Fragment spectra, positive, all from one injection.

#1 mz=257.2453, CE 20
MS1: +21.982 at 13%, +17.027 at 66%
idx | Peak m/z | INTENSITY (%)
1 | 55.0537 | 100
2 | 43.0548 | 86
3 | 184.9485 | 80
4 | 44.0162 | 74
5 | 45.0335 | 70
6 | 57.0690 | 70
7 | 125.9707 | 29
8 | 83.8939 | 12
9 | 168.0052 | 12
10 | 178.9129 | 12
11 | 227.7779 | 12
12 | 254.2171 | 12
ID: Assigned ions: 57.0690 C4H9+, 55.0537 C4H7+, 45.0335 C2H5O+, 43.0548 C3H7+. The ion is C16H33O2+. Observed at 0.5 min.

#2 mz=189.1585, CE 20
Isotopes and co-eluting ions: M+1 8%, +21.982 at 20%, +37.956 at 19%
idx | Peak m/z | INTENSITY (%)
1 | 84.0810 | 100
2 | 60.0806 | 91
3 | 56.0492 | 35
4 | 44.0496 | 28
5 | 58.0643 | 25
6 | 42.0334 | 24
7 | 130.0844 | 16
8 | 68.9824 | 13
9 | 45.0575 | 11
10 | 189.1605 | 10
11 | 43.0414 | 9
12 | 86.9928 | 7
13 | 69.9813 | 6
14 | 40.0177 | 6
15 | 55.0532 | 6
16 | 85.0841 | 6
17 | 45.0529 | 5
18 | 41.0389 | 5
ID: The ion is C9H21N2O2+. Class: Carboxylic acids and derivatives. Observed at 0.9 min.

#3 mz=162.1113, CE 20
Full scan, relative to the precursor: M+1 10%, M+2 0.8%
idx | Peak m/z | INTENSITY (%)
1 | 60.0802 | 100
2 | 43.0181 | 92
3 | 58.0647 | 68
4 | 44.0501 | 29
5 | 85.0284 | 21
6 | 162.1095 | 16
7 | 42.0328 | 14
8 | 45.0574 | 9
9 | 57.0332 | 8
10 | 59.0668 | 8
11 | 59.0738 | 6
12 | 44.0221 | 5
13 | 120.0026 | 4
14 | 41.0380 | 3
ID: Main product ions: 85.0284 C4H5O2+, 60.0802 C3H10N+, 58.0647 C3H8N+, 44.0501 C2H6N+, 43.0181 C2H3O+, 42.0328 C2H4N+. The ion is C7H16NO3+. Observed at 1.1 min.

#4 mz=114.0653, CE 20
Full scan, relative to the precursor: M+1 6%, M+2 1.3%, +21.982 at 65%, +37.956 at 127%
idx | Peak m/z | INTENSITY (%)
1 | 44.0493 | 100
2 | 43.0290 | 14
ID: The ion is C4H8N3O+. May be an in-source fragment. Observed at 1.1 min.

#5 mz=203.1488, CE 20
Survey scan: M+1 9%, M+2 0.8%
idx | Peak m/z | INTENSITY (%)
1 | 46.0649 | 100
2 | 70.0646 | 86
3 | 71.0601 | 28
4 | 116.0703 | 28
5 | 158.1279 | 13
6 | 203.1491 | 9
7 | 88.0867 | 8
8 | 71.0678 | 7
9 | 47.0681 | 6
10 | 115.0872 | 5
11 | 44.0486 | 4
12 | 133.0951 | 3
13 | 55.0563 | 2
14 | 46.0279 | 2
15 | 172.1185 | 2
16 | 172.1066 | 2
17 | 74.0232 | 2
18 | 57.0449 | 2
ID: The ion is C8H19N4O2+. Class: Carboxylic acids and derivatives. Observed at 1.2 min.

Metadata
Species: Homo sapiens
Instrument: Bruker TIMS tof MS
Material: urine
Extract: FASP residue (concentrate)
This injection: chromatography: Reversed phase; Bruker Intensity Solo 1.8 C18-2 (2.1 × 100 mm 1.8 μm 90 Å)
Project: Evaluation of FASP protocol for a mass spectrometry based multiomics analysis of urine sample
